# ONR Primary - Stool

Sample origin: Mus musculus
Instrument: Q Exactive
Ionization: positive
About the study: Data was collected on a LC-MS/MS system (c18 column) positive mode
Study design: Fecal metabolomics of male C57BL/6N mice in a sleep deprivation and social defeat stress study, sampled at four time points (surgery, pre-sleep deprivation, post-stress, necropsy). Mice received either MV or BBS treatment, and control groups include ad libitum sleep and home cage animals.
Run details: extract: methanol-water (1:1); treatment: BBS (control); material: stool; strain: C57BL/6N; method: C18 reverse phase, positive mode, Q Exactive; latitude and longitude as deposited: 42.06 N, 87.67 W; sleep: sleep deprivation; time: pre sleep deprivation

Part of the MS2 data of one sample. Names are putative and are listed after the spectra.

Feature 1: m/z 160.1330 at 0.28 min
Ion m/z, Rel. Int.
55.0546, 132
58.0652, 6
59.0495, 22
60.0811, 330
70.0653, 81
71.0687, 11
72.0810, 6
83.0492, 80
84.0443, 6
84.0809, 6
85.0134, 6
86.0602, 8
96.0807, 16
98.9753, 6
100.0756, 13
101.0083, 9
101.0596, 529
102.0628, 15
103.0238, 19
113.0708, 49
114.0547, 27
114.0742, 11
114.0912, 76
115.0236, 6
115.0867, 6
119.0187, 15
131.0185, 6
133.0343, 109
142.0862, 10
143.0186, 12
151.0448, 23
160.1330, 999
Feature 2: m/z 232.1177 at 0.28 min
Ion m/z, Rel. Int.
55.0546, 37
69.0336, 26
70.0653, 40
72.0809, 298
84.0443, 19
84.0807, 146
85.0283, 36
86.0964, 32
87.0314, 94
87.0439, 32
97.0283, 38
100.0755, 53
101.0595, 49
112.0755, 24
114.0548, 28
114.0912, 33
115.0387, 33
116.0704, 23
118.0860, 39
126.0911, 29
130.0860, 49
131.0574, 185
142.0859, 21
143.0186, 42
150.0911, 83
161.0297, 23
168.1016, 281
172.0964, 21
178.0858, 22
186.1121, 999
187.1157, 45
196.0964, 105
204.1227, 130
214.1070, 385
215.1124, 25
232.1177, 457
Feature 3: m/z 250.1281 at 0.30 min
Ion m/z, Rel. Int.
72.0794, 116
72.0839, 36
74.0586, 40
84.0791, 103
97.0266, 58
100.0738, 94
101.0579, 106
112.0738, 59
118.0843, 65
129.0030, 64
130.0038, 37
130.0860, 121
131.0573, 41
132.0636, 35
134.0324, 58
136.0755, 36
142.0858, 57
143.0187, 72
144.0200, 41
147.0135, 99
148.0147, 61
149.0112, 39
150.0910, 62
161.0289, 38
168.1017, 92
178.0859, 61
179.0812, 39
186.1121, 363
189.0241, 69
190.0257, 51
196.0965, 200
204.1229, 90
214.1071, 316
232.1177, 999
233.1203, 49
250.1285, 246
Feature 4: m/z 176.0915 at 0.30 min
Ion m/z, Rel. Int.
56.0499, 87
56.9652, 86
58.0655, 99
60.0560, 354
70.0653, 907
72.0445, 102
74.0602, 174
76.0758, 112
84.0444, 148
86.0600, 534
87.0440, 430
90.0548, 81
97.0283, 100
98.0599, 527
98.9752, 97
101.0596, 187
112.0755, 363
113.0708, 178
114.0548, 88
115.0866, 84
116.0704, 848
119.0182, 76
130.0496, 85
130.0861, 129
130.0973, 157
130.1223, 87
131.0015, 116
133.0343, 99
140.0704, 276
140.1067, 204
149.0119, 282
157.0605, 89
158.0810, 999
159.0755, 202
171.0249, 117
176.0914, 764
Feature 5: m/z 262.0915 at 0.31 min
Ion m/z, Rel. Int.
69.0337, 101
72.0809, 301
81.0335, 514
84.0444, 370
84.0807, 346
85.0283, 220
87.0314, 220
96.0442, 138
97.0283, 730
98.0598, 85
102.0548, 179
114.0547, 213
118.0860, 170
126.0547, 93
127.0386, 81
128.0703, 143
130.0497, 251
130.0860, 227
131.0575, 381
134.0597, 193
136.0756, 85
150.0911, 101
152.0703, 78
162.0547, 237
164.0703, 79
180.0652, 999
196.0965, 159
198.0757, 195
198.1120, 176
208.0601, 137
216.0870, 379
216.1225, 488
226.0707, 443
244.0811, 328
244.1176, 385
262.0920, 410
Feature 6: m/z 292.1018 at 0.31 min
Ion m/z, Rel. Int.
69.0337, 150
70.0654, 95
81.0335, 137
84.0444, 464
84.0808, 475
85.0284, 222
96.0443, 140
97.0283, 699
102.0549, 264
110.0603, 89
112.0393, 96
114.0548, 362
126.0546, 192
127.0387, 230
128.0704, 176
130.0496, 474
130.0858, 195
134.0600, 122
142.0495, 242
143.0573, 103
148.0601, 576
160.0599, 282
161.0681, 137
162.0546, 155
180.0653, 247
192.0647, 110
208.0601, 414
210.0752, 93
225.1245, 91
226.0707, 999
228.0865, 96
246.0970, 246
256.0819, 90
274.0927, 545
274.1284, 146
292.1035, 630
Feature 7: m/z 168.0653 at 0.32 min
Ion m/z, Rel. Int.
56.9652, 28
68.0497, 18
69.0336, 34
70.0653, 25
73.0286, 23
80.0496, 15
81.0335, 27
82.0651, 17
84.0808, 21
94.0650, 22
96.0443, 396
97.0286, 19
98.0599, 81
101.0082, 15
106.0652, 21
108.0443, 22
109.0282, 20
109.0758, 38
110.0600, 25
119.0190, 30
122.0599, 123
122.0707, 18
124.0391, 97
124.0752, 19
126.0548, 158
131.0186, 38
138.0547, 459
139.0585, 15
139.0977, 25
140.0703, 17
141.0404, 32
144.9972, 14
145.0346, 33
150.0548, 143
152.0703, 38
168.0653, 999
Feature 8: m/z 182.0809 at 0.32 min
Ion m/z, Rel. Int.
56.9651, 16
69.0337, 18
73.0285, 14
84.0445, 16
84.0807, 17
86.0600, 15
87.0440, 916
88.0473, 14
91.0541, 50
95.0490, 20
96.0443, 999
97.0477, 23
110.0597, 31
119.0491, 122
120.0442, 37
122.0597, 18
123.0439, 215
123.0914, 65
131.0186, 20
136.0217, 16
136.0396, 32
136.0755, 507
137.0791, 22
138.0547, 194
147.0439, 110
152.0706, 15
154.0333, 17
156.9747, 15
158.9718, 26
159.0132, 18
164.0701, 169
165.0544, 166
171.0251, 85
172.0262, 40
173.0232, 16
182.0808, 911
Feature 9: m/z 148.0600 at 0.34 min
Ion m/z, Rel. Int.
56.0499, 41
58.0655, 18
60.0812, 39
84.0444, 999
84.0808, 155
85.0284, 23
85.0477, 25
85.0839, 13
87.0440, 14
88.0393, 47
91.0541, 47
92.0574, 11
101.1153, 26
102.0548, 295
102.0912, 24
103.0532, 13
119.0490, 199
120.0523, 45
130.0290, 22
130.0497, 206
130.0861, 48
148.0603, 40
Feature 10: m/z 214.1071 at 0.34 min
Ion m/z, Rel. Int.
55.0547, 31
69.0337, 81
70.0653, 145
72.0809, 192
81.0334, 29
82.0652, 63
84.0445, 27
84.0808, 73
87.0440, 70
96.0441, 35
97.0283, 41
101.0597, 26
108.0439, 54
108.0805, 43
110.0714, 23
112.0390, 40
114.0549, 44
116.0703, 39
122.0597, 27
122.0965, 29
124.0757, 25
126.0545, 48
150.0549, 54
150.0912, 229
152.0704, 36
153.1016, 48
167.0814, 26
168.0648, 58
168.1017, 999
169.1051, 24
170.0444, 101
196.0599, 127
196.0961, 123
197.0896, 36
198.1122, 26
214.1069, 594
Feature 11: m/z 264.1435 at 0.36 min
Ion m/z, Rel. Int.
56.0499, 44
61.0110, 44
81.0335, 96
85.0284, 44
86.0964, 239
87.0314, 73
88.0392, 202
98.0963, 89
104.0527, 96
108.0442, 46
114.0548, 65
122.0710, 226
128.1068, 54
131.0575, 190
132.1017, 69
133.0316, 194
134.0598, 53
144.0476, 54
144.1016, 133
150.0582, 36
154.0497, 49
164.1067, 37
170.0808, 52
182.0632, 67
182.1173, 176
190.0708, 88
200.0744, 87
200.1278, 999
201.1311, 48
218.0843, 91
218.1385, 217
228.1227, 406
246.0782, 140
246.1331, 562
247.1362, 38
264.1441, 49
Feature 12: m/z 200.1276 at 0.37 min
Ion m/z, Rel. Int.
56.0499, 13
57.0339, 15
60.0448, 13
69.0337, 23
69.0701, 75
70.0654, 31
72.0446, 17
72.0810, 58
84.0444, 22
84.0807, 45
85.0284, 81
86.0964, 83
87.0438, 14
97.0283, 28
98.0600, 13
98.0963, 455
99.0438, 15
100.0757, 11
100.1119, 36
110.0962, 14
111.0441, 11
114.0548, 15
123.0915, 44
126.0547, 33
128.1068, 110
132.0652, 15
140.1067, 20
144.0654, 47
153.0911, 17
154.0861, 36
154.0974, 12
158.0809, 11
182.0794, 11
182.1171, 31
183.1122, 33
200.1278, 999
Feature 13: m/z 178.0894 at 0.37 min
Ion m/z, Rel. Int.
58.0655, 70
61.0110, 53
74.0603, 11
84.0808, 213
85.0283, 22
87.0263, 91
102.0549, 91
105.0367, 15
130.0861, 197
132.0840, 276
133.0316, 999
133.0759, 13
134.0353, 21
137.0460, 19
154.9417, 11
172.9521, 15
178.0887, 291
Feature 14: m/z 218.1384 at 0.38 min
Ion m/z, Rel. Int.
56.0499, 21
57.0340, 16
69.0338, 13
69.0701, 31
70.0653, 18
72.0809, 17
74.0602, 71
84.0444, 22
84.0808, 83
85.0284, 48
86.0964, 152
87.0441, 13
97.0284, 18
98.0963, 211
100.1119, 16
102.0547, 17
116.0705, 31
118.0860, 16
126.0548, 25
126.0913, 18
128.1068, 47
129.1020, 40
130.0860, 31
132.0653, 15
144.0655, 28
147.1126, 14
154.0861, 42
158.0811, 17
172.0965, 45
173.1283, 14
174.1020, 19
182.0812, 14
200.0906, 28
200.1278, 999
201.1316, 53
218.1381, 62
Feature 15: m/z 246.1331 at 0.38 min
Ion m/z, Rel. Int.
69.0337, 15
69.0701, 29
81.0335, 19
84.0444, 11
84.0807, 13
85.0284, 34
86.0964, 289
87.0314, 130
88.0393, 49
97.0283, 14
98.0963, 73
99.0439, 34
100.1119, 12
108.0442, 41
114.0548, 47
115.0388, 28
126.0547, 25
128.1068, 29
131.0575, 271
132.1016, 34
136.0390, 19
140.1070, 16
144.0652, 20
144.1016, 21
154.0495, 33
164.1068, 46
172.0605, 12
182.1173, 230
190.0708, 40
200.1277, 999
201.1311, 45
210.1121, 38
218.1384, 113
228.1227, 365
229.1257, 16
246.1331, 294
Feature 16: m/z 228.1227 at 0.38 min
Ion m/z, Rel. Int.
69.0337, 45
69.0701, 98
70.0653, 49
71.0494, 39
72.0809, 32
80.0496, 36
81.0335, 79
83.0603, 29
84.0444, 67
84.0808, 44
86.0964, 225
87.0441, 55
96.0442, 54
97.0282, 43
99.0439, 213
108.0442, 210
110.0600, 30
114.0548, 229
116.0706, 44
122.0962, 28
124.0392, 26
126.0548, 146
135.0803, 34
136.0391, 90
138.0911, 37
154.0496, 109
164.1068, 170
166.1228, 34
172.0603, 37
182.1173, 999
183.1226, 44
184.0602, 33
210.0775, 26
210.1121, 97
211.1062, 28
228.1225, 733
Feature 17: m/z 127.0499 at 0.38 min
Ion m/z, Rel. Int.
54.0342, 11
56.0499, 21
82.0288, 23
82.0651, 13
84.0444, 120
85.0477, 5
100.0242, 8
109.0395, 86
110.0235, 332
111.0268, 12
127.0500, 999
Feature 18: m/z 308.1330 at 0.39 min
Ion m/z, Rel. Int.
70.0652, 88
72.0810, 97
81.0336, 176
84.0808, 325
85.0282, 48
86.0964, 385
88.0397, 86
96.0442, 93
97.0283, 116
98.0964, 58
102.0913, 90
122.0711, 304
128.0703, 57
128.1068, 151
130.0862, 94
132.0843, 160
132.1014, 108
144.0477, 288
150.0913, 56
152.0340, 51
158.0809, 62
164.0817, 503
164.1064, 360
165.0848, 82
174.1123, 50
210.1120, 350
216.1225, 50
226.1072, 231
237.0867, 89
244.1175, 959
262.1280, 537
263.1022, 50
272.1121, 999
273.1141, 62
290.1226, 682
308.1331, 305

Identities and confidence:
1 (160.1330): Ion formula C8H18NO2+; adduct and structure open.
Assigned peaks: 160.1330 = C8H18NO2+ precursor; 114.0912 = C6H12NO+ (C2H6O lost); 101.0596 = C5H9O2+ (C3H9N lost); 83.0492 = C5H7O+ (C3H11NO lost); 70.0653 = C4H8N+ (C4H10O2 lost); 60.0811 = C3H10N+; 59.0495 = C3H7O+; 55.0546 = C4H7+
2 (232.1177): Ion formula C10H18NO5+; adduct and structure open.
Assigned peaks: 232.1177 = C10H18NO5+ precursor; 214.1070 = C10H16NO4+ (H2O lost); 204.1227 = C9H18NO4+ (CO lost); 196.0964 = C10H14NO3+ (2 H2O lost); 186.1121 = C9H16NO3+ (CH2O2 lost); 168.1016 = C9H14NO2+ (CH2O2 + H2O lost); 150.0911 = C9H12NO+ (CH6O4 lost); 130.0860 = C6H12NO2+; 101.0595 = C5H9O2+; 100.0755 = C5H10NO+; 84.0807 = C5H10N+; 72.0809 = C4H10N+; 70.0653 = C4H8N+
3 (250.1281): Ion C10H20NO6+, likely [M+H]+ of C10H19NO6; structure open.
Assigned peaks: 250.1285 = C10H20NO6+ precursor; 232.1177 = C10H18NO5+ (H2O lost); 214.1071 = C10H16NO4+ (2 H2O lost); 204.1229 = C9H18NO4+ (CH2O2 lost); 196.0965 = C10H14NO3+ (3 H2O lost); 186.1121 = C9H16NO3+ (CH2O2 + H2O lost); 178.0859 = C10H12NO2+ (H8O4 lost); 168.1017 = C9H14NO2+ (CH6O4 lost); 150.0910 = C9H12NO+; 142.0858 = C7H12NO2+; 130.0860 = C6H12NO2+
Structure candidates for C10H19NO6 [M+H]+, most likely first: CC(C)C(NCC1(O)OCC(O)C1O)C(=O)O (in silico) 12%; CC(C)C(NCC(=O)C(O)C(O)CO)C(=O)O 8%; other 80%
4 (176.0915): Ion C7H14NO4+, likely [M+H]+ of C7H13NO4; structure open. Likely class: Carboxylic acids and derivatives.
Assigned peaks: 176.0914 = C7H14NO4+ precursor; 158.0810 = C7H12NO3+ (H2O lost); 140.0704 = C7H10NO2+ (2 H2O lost); 130.0861 = C6H12NO2+ (CH2O2 lost); 130.0496 = C5H8NO3+ (C2H6O lost); 116.0704 = C5H10NO2+ (C2H4O2 lost); 114.0548 = C5H8NO2+ (C2H6O2 lost); 112.0755 = C6H10NO+ (CH2O2 + H2O lost); 101.0596 = C5H9O2+ (C2H5NO2 lost); 98.0599 = C5H8NO+ (C2H6O3 lost); 97.0283 = C5H5O2+ (C2H9NO2 lost); 90.0548 = C3H8NO2+ (C4H6O2 lost); 87.0440 = C4H7O2+ (C3H7NO2 lost); 86.0600 = C4H8NO+ (C3H6O3 lost); 84.0444 = C4H6NO+ (C3H8O3 lost); 76.0758 = C3H10NO+; 74.0602 = C3H8NO+; 72.0445 = C3H6NO+; 70.0653 = C4H8N+; 58.0655 = C3H8N+; 56.0499 = C3H6N+
Structure candidates for C7H13NO4 [M+H]+, most likely first: Spermidic acid, O=C(O)CCCNCCC(=O)O 15%; CC(CC(=O)O)NC(C)C(=O)O 5%; other 80%
5 (262.0915): Ion formula C10H16NO7+; adduct and structure open.
Assigned peaks: 262.0920 = C10H16NO7+ precursor; 244.0811 = C10H14NO6+ (H2O lost); 226.0707 = C10H12NO5+ (2 H2O lost); 216.0870 = C9H14NO5+ (CH2O2 lost); 208.0601 = C10H10NO4+ (3 H2O lost); 198.0757 = C9H12NO4+ (CH2O2 + H2O lost); 180.0652 = C9H10NO3+ (CH6O4 lost); 164.0703 = C9H10NO2+ (CH6O5 lost); 162.0547 = C9H8NO2+; 152.0703 = C8H10NO2+; 150.0911 = C9H12NO+; 136.0756 = C8H10NO+; 134.0597 = C8H8NO+; 130.0860 = C6H12NO2+; 130.0497 = C5H8NO3+; 128.0703 = C6H10NO2+; 127.0386 = C6H7O3+; 126.0547 = C6H8NO2+; 118.0860 = C5H12NO2+; 114.0547 = C5H8NO2+; 102.0548 = C4H8NO2+; 98.0598 = C5H8NO+; 97.0283 = C5H5O2+; 96.0442 = C5H6NO+; 85.0283 = C4H5O2+; 84.0807 = C5H10N+; 84.0444 = C4H6NO+; 81.0335 = C5H5O+; 72.0809 = C4H10N+; 69.0337 = C4H5O+
6 (292.1018): Ion formula probably C11H18NO8+.
Assigned peaks: 292.1035 = C11H18NO8+ precursor; 274.0927 = C11H16NO7+ (H2O lost); 256.0819 = C11H14NO6+ (2 H2O lost); 246.0970 = C10H16NO6+ (CH2O2 lost); 228.0865 = C10H14NO5+ (CH2O2 + H2O lost); 226.0707 = C10H12NO5+ (CH6O3 lost); 210.0752 = C10H12NO4+ (CH6O4 lost); 208.0601 = C10H10NO4+ (CH8O4 lost); 192.0647 = C10H10NO3+; 180.0653 = C9H10NO3+; 162.0546 = C9H8NO2+; 160.0599 = C6H10NO4+; 148.0601 = C5H10NO4+; 142.0495 = C6H8NO3+; 134.0600 = C8H8NO+; 130.0858 = C6H12NO2+; 130.0496 = C5H8NO3+; 128.0704 = C6H10NO2+; 127.0387 = C6H7O3+; 126.0546 = C6H8NO2+; 114.0548 = C5H8NO2+; 112.0393 = C5H6NO2+; 110.0603 = C6H8NO+; 102.0549 = C4H8NO2+; 97.0283 = C5H5O2+; 96.0443 = C5H6NO+; 85.0284 = C4H5O2+; 84.0808 = C5H10N+; 84.0444 = C4H6NO+; 81.0335 = C5H5O+; 70.0654 = C4H8N+; 69.0337 = C4H5O+
7 (168.0653): Ion formula C8H10NO3+; adduct and structure open.
Assigned peaks: 168.0653 = C8H10NO3+ precursor; 150.0548 = C8H8NO2+ (H2O lost); 138.0547 = C7H8NO2+ (CH2O lost); 126.0548 = C6H8NO2+ (C2H2O lost); 124.0752 = C7H10NO+ (CO2 lost); 124.0391 = C6H6NO2+ (C2H4O lost); 122.0599 = C7H8NO+ (CH2O2 lost); 110.0600 = C6H8NO+ (C2H2O2 lost); 109.0282 = C6H5O2+ (C2H5NO lost); 108.0443 = C6H6NO+ (C2H4O2 lost); 106.0652 = C7H8N+ (CH2O3 lost); 98.0599 = C5H8NO+ (C3H2O2 lost); 97.0286 = C5H5O2+ (C3H5NO lost); 96.0443 = C5H6NO+ (C3H4O2 lost); 94.0650 = C6H8N+ (C2H2O3 lost); 84.0808 = C5H10N+ (C3O3 lost); 81.0335 = C5H5O+ (C3H5NO2 lost); 73.0286 = C3H5O2+ (C5H5NO lost); 70.0653 = C4H8N+ (C4H2O3 lost); 69.0336 = C4H5O+ (C4H5NO2 lost)
8 (182.0809): Ion formula C9H12NO3+; adduct and structure open.
Assigned peaks: 182.0808 = C9H12NO3+ precursor; 165.0544 = C9H9O3+ (NH3 lost); 164.0701 = C9H10NO2+ (H2O lost); 147.0439 = C9H7O2+ (H2O + NH3 lost); 138.0547 = C7H8NO2+ (C2H4O lost); 136.0755 = C8H10NO+ (CH2O2 lost); 123.0439 = C7H7O2+ (C2H5NO lost); 119.0491 = C8H7O+ (CH5NO2 lost); 96.0443 = C5H6NO+ (C4H6O2 lost); 91.0541 = C7H7+ (C2H5NO3 lost); 87.0440 = C4H7O2+ (C5H5NO lost)
Structure candidates for C9H11NO3 [M+H]+, most likely first: 4-(4-oxo-1-pyridinyl)butanoic acid, O=C(O)CCCn1ccc(=O)cc1 6%; 4-(2-oxo-1-pyridinyl)butanoic acid, O=C(O)CCCn1ccccc1=O 4%; O=C([O-])CCC[n+]1cccc(O)c1 (in silico) 4%; other 86%
9 (148.0600): Level 3: C5H9NO4 | [M+H]+ | glutamic acid or isomer | NC(CCC(=O)O)C(=O)O. Belongs to Organic acids and derivatives > Carboxylic acids and derivatives. Possibly an in-source product of 6.
Assigned peaks: 148.0603 = C5H10NO4+ precursor; 130.0497 = C5H8NO3+ (H2O lost); 102.0548 = C4H8NO2+ (CH2O2 lost); 85.0284 = C4H5O2+ (CH5NO2 lost); 84.0444 = C4H6NO+ (CH2O2 + H2O lost); 56.0499 = C3H6N+ (C2H4O4 lost)
10 (214.1071): Ion formula C10H16NO4+; adduct and structure open. Likely class: Carboxylic acids and derivatives.
Assigned peaks: 214.1069 = C10H16NO4+ precursor; 196.0961 = C10H14NO3+ (H2O lost); 170.0444 = C7H8NO4+ (C3H8 lost); 168.1017 = C9H14NO2+ (CH2O2 lost); 168.0648 = C8H10NO3+ (C2H6O lost); 150.0912 = C9H12NO+ (CH2O2 + H2O lost); 150.0549 = C8H8NO2+ (C2H8O2 lost); 126.0545 = C6H8NO2+ (C4H8O2 lost); 114.0549 = C5H8NO2+; 112.0390 = C5H6NO2+; 108.0805 = C7H10N+; 108.0439 = C6H6NO+; 97.0283 = C5H5O2+; 87.0440 = C4H7O2+; 84.0808 = C5H10N+; 82.0652 = C5H8N+; 72.0809 = C4H10N+; 70.0653 = C4H8N+; 69.0337 = C4H5O+
11 (264.1435): Ion C11H22NO6+, likely [M+H]+ of C11H21NO6; structure open. Likely class: Carboxylic acids and derivatives.
Assigned peaks: 264.1441 = C11H22NO6+ precursor; 246.1331 = C11H20NO5+ (H2O lost); 228.1227 = C11H18NO4+ (2 H2O lost); 218.1385 = C10H20NO4+ (CH2O2 lost); 200.1278 = C10H18NO3+ (CH2O2 + H2O lost); 190.0708 = C7H12NO5+ (C4H10O lost); 182.1173 = C10H16NO2+ (CH6O4 lost); 170.0808 = C8H12NO3+ (C3H10O3 lost); 144.1016 = C7H14NO2+; 134.0598 = C8H8NO+; 132.1017 = C6H14NO2+; 128.1068 = C7H14NO+; 114.0548 = C5H8NO2+; 108.0442 = C6H6NO+; 98.0963 = C6H12N+; 88.0392 = C3H6NO2+; 86.0964 = C5H12N+; 85.0284 = C4H5O2+; 81.0335 = C5H5O+; 56.0499 = C3H6N+
Structure candidates for C11H21NO6 [M+H]+, most likely first: CC(C)CC(NCC(=O)C(O)C(O)CO)C(=O)O 19%; CC(C)CC(NCC1(O)OCC(O)C1O)C(=O)O (in silico) 6%; other 75%
12 (200.1276): Ion formula C10H18NO3+; adduct and structure open.
Assigned peaks: 200.1278 = C10H18NO3+ precursor; 182.1171 = C10H16NO2+ (H2O lost); 154.0861 = C8H12NO2+ (C2H6O lost); 144.0654 = C6H10NO3+ (C4H8 lost); 140.1067 = C8H14NO+ (C2H4O2 lost); 128.1068 = C7H14NO+ (C3H4O2 lost); 126.0547 = C6H8NO2+ (C4H10O lost); 100.1119 = C6H14N+; 98.0963 = C6H12N+; 97.0283 = C5H5O2+; 86.0964 = C5H12N+; 85.0284 = C4H5O2+; 84.0807 = C5H10N+; 84.0444 = C4H6NO+; 72.0810 = C4H10N+; 70.0654 = C4H8N+; 69.0701 = C5H9+; 69.0337 = C4H5O+
13 (178.0894): Ion C7H16NO2S+, likely [M+H]+ of C7H15NO2S; structure open. Likely class: Carboxylic acids and derivatives.
Assigned peaks: 178.0887 = C7H16NO2S+ precursor; 133.0316 = C5H9O2S+ (C2H7N lost); 132.0840 = C6H14NS+ (CH2O2 lost); 130.0861 = C6H12NO2+ (CH4S lost); 102.0549 = C4H8NO2+ (C3H8S lost); 87.0263 = C4H7S+ (C3H9NO2 lost); 84.0808 = C5H10N+ (C2H6O2S lost); 61.0110 = C2H5S+; 58.0655 = C3H8N+
Structure candidates for C7H15NO2S [M+H]+, most likely first: 2-(dimethylamino)-4-methylsulfanylbutanoic acid, CSCCC(C(=O)O)N(C)C 35%; 2-(ethylamino)-4-methylsulfanylbutanoic acid, CCNC(CCSC)C(=O)O 6%; other 59%
14 (218.1384): Ion formula C10H20NO4+; adduct and structure open.
Assigned peaks: 218.1381 = C10H20NO4+ precursor; 200.1278 = C10H18NO3+ (H2O lost); 172.0965 = C8H14NO3+ (C2H6O lost); 154.0861 = C8H12NO2+ (C2H8O2 lost); 128.1068 = C7H14NO+ (C3H6O3 lost); 98.0963 = C6H12N+; 86.0964 = C5H12N+; 85.0284 = C4H5O2+; 84.0808 = C5H10N+; 74.0602 = C3H8NO+
15 (246.1331): Ion formula C11H20NO5+; adduct and structure open. Likely class: Carboxylic acids and derivatives.
Assigned peaks: 246.1331 = C11H20NO5+ precursor; 228.1227 = C11H18NO4+ (H2O lost); 218.1384 = C10H20NO4+ (CO lost); 200.1277 = C10H18NO3+ (CH2O2 lost); 182.1173 = C10H16NO2+ (CH2O2 + H2O lost); 164.1068 = C10H14NO+ (CH6O4 lost); 114.0548 = C5H8NO2+; 108.0442 = C6H6NO+; 98.0963 = C6H12N+; 88.0393 = C3H6NO2+; 86.0964 = C5H12N+
16 (228.1227): Ion formula C11H18NO4+; adduct and structure open. Likely class: Carboxylic acids and derivatives.
Assigned peaks: 228.1225 = C11H18NO4+ precursor; 210.1121 = C11H16NO3+ (H2O lost); 182.1173 = C10H16NO2+ (CH2O2 lost); 164.1068 = C10H14NO+ (CH2O2 + H2O lost); 154.0496 = C7H8NO3+ (C4H10O lost); 126.0548 = C6H8NO2+; 116.0706 = C5H10NO2+; 114.0548 = C5H8NO2+; 108.0442 = C6H6NO+; 99.0439 = C5H7O2+; 97.0282 = C5H5O2+; 96.0442 = C5H6NO+; 87.0441 = C4H7O2+; 86.0964 = C5H12N+; 84.0808 = C5H10N+; 84.0444 = C4H6NO+; 81.0335 = C5H5O+; 70.0653 = C4H8N+; 69.0701 = C5H9+; 69.0337 = C4H5O+
17 (127.0499): C5H6N2O2, seen as [M+H]+. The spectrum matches Thymine, Cc1cnc(O)nc1O (MSI level 2).
Assigned peaks: 127.0500 = C5H7N2O2+ precursor; 110.0235 = C5H4NO2+ (NH3 lost); 109.0395 = C5H5N2O+ (H2O lost); 84.0444 = C4H6NO+ (HNCO lost); 82.0288 = C4H4NO+ (CH3NO lost); 56.0499 = C3H6N+ (C2HNO2 lost); 54.0342 = C3H4N+ (C2H3NO2 lost)
18 (308.1330): Ion C12H22NO8+, likely [M+H]+ of C12H21NO8; structure open.
Assigned peaks: 308.1331 = C12H22NO8+ precursor; 290.1226 = C12H20NO7+ (H2O lost); 272.1121 = C12H18NO6+ (2 H2O lost); 262.1280 = C11H20NO6+ (CH2O2 lost); 244.1175 = C11H18NO5+ (CH2O2 + H2O lost); 226.1072 = C11H16NO4+ (CH6O4 lost); 216.1225 = C10H18NO4+ (C2H4O4 lost); 210.1120 = C11H16NO3+ (CH6O5 lost); 174.1123 = C8H16NO3+; 164.1064 = C10H14NO+; 158.0809 = C7H12NO3+; 152.0340 = C7H6NO3+; 150.0913 = C9H12NO+; 132.1014 = C6H14NO2+; 130.0862 = C6H12NO2+; 128.1068 = C7H14NO+; 128.0703 = C6H10NO2+; 102.0913 = C5H12NO+; 98.0964 = C6H12N+; 97.0283 = C5H5O2+; 96.0442 = C5H6NO+; 88.0397 = C3H6NO2+; 86.0964 = C5H12N+; 85.0282 = C4H5O2+; 84.0808 = C5H10N+; 81.0336 = C5H5O+; 72.0810 = C4H10N+; 70.0652 = C4H8N+
Structure candidates for C12H21NO8 [M+H]+, most likely first: CC(C)CC(NC(=O)C1OC(O)C(O)C(O)C1O)C(=O)O (in silico) 10%; other 90%
